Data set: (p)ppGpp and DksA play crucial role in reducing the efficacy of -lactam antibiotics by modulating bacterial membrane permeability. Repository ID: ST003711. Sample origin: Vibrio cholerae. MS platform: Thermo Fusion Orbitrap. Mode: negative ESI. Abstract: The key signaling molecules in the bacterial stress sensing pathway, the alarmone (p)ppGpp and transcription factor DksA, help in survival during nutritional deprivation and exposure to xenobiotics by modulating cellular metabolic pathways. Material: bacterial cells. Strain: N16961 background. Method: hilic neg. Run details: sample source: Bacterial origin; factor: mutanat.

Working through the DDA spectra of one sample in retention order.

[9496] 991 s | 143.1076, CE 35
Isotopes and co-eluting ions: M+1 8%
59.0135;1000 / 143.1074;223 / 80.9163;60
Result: Ion C8H15O2-, likely [M-H]- of C8H16O2; structure open.
Possible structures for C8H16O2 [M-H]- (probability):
  Hexyl acetate, CCCCCCOC(C)=O: 0.24
  something else: 0.76
Peak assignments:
  143.1074 C8H15O2- (precursor)
  59.0135 C2H3O2-

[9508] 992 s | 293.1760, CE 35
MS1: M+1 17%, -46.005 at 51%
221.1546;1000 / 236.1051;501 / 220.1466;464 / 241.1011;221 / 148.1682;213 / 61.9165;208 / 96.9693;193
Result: Composition C17H25O4-; not identified further.
Peak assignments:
  236.1051 C13H16O4-•
  221.1546 C14H21O2-
  220.1466 C14H20O2-•

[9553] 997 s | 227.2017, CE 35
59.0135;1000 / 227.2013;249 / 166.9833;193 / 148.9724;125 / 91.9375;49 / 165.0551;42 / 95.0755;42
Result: Ion C14H27O2-, likely [M-H]- of C14H28O2; structure open. Likely class: Fatty Acyls.
Possible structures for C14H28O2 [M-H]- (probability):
  Dodecyl acetate, CCCCCCCCCCCCOC(C)=O: 0.11
  Myristic acid, CCCCCCCCCCCCCC(=O)O: 0.10
  something else: 0.79
Peak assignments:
  227.2013 C14H27O2- (precursor)
  59.0135 C2H3O2-

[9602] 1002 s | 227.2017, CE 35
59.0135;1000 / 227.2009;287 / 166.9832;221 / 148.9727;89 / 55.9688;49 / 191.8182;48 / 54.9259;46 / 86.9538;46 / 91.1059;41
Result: Ion C14H27O2-, likely [M-H]- of C14H28O2; structure open. Likely class: Fatty Acyls.
Possible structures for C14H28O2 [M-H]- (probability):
  Dodecyl acetate, CCCCCCCCCCCCOC(C)=O: 0.11
  Myristic acid, CCCCCCCCCCCCCC(=O)O: 0.10
  something else: 0.79
Peak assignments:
  227.2009 C14H27O2- (precursor)
  59.0135 C2H3O2-

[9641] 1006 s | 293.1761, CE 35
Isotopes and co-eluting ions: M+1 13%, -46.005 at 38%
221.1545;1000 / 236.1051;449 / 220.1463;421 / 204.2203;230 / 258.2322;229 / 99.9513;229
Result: Composition C17H25O4-; not identified further.
Peak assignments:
  236.1051 C13H16O4-•
  221.1545 C14H21O2-
  220.1463 C14H20O2-•

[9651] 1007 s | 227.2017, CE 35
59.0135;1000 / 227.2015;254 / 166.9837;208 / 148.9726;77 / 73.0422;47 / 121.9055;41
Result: Ion C14H27O2-, likely [M-H]- of C14H28O2; structure open. Likely class: Fatty Acyls.
Possible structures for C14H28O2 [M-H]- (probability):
  Dodecyl acetate, CCCCCCCCCCCCOC(C)=O: 0.11
  Myristic acid, CCCCCCCCCCCCCC(=O)O: 0.10
  something else: 0.79
Peak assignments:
  227.2015 C14H27O2- (precursor)
  59.0135 C2H3O2-

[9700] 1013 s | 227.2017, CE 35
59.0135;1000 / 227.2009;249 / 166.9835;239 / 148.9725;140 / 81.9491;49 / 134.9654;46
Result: Ion C14H27O2-, likely [M-H]- of C14H28O2; structure open. Likely class: Fatty Acyls.
Possible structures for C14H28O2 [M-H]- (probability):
  Dodecyl acetate, CCCCCCCCCCCCOC(C)=O: 0.11
  Myristic acid, CCCCCCCCCCCCCC(=O)O: 0.10
  something else: 0.79
Peak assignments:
  227.2009 C14H27O2- (precursor)
  59.0135 C2H3O2-

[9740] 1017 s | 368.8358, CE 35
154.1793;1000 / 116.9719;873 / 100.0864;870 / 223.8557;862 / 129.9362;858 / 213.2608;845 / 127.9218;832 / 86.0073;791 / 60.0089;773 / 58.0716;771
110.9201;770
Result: No confident match or formula.

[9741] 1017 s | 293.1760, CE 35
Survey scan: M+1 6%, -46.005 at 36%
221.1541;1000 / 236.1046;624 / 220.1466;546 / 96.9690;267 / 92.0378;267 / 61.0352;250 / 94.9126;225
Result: Composition C17H25O4-; not identified further.
Peak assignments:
  236.1046 C13H16O4-•
  221.1541 C14H21O2-
  220.1466 C14H20O2-•

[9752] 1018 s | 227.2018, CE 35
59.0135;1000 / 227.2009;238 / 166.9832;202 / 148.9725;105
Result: Ion C14H27O2-, likely [M-H]- of C14H28O2; structure open. Likely class: Fatty Acyls.
Possible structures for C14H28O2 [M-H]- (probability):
  Dodecyl acetate, CCCCCCCCCCCCOC(C)=O: 0.11
  Myristic acid, CCCCCCCCCCCCCC(=O)O: 0.10
  something else: 0.79
Peak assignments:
  227.2009 C14H27O2- (precursor)
  59.0135 C2H3O2-

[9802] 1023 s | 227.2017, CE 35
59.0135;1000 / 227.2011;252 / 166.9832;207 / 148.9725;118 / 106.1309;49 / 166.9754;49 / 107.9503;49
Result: Ion C14H27O2-, likely [M-H]- of C14H28O2; structure open. Likely class: Fatty Acyls.
Possible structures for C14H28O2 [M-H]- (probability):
  Dodecyl acetate, CCCCCCCCCCCCOC(C)=O: 0.11
  Myristic acid, CCCCCCCCCCCCCC(=O)O: 0.10
  something else: 0.79
Peak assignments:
  227.2011 C14H27O2- (precursor)
  59.0135 C2H3O2-

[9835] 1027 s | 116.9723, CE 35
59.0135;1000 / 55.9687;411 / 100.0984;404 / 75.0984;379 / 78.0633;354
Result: No confident match or formula.

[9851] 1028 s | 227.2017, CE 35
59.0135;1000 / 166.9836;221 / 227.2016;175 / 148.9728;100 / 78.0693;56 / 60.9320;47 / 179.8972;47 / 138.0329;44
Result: Ion C14H27O2-, likely [M-H]- of C14H28O2; structure open. Likely class: Fatty Acyls.
Possible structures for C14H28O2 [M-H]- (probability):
  Dodecyl acetate, CCCCCCCCCCCCOC(C)=O: 0.11
  Myristic acid, CCCCCCCCCCCCCC(=O)O: 0.10
  something else: 0.79
Peak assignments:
  227.2016 C14H27O2- (precursor)
  59.0135 C2H3O2-

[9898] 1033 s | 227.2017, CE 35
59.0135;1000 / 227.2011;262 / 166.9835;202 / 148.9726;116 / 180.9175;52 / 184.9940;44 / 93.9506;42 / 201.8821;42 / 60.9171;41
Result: Ion C14H27O2-, likely [M-H]- of C14H28O2; structure open. Likely class: Fatty Acyls.
Possible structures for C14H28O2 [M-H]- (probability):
  Dodecyl acetate, CCCCCCCCCCCCOC(C)=O: 0.11
  Myristic acid, CCCCCCCCCCCCCC(=O)O: 0.10
  something else: 0.79
Peak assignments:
  227.2011 C14H27O2- (precursor)
  59.0135 C2H3O2-

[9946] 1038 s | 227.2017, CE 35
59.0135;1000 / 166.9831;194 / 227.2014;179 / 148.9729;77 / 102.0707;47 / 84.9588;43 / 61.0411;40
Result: Ion C14H27O2-, likely [M-H]- of C14H28O2; structure open. Likely class: Fatty Acyls.
Possible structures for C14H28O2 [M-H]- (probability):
  Dodecyl acetate, CCCCCCCCCCCCOC(C)=O: 0.11
  Myristic acid, CCCCCCCCCCCCCC(=O)O: 0.10
  something else: 0.79
Peak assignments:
  227.2014 C14H27O2- (precursor)
  59.0135 C2H3O2-

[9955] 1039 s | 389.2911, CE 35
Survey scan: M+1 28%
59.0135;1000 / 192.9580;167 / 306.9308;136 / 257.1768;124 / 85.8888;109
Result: Composition C21H41O6-; not identified further.
Peak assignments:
  59.0135 C2H3O2-

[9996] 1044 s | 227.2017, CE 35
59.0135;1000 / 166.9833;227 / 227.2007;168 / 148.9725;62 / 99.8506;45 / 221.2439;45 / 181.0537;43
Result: Ion C14H27O2-, likely [M-H]- of C14H28O2; structure open. Likely class: Fatty Acyls.
Possible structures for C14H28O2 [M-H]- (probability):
  Dodecyl acetate, CCCCCCCCCCCCOC(C)=O: 0.11
  Myristic acid, CCCCCCCCCCCCCC(=O)O: 0.10
  something else: 0.79
Peak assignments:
  227.2007 C14H27O2- (precursor)
  59.0135 C2H3O2-

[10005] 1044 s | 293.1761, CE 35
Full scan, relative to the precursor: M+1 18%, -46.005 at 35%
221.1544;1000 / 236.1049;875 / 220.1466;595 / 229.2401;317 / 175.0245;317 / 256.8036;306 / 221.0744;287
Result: Composition C17H25O4-; not identified further.
Peak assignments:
  236.1049 C13H16O4-•
  221.1544 C14H21O2-
  220.1466 C14H20O2-•

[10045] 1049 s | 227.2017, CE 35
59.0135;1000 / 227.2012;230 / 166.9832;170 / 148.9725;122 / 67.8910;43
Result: Ion C14H27O2-, likely [M-H]- of C14H28O2; structure open. Likely class: Fatty Acyls.
Possible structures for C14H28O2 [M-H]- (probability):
  Dodecyl acetate, CCCCCCCCCCCCOC(C)=O: 0.11
  Myristic acid, CCCCCCCCCCCCCC(=O)O: 0.10
  something else: 0.79
Peak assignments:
  227.2012 C14H27O2- (precursor)
  59.0135 C2H3O2-

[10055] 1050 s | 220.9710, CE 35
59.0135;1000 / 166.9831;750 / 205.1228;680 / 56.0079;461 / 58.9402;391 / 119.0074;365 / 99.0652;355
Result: Unassigned.

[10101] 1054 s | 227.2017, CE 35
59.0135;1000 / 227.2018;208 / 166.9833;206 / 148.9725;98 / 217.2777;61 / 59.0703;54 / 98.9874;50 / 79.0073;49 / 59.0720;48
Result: Ion C14H27O2-, likely [M-H]- of C14H28O2; structure open. Likely class: Fatty Acyls.
Possible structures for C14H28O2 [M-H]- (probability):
  Dodecyl acetate, CCCCCCCCCCCCOC(C)=O: 0.11
  Myristic acid, CCCCCCCCCCCCCC(=O)O: 0.10
  something else: 0.79
Peak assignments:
  227.2018 C14H27O2- (precursor)
  59.0135 C2H3O2-

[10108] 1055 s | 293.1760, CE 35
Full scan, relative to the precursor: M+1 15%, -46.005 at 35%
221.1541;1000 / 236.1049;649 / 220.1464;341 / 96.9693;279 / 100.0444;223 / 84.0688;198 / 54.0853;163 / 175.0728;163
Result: Composition C17H25O4-; not identified further.
Peak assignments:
  236.1049 C13H16O4-•
  221.1541 C14H21O2-
  220.1464 C14H20O2-•

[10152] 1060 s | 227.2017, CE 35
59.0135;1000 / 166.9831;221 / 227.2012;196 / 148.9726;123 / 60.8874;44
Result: Ion C14H27O2-, likely [M-H]- of C14H28O2; structure open. Likely class: Fatty Acyls.
Possible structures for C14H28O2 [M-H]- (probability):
  Dodecyl acetate, CCCCCCCCCCCCOC(C)=O: 0.11
  Myristic acid, CCCCCCCCCCCCCC(=O)O: 0.10
  something else: 0.79
Peak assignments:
  227.2012 C14H27O2- (precursor)
  59.0135 C2H3O2-

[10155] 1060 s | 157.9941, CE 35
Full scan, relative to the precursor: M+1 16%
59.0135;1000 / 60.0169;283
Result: Unassigned.

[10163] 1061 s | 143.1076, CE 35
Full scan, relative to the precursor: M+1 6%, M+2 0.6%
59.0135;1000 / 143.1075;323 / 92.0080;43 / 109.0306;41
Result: Ion C8H15O2-, likely [M-H]- of C8H16O2; structure open.
Possible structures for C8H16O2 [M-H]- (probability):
  Hexyl acetate, CCCCCCOC(C)=O: 0.23
  something else: 0.77
Peak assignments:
  143.1075 C8H15O2- (precursor)
  59.0135 C2H3O2-

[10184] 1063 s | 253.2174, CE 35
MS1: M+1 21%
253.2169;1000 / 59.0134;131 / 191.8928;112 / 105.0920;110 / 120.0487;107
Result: Composition C16H29O2-; not identified further.
Possible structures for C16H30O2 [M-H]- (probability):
  11Z-Tetradecenyl acetate, CCC=CCCCCCCCCCCOC(C)=O: 0.25
  something else: 0.75
Peak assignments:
  253.2169 C16H29O2- (precursor)
  105.0920 C5H13O2-
  59.0134 C2H3O2-

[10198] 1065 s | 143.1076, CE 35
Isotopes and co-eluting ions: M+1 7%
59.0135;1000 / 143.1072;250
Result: Ion C8H15O2-, likely [M-H]- of C8H16O2; structure open.
Possible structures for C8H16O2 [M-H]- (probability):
  Hexyl acetate, CCCCCCOC(C)=O: 0.20
  something else: 0.80
Peak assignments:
  143.1072 C8H15O2- (precursor)
  59.0135 C2H3O2-

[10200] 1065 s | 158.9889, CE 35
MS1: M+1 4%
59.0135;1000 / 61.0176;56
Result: Not annotated.

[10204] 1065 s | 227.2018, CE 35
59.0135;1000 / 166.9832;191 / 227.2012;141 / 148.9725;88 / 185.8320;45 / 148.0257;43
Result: Ion C14H27O2-, likely [M-H]- of C14H28O2; structure open. Likely class: Fatty Acyls.
Possible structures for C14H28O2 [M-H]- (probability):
  Dodecyl acetate, CCCCCCCCCCCCOC(C)=O: 0.11
  Myristic acid, CCCCCCCCCCCCCC(=O)O: 0.10
  something else: 0.79
Peak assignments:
  227.2012 C14H27O2- (precursor)
  59.0135 C2H3O2-

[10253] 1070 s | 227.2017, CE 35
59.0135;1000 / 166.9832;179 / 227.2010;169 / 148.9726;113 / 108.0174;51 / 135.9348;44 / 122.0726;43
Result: Ion C14H27O2-, likely [M-H]- of C14H28O2; structure open. Likely class: Fatty Acyls.
Possible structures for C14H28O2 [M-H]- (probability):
  Dodecyl acetate, CCCCCCCCCCCCOC(C)=O: 0.11
  Myristic acid, CCCCCCCCCCCCCC(=O)O: 0.10
  something else: 0.79
Peak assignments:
  227.2010 C14H27O2- (precursor)
  59.0135 C2H3O2-
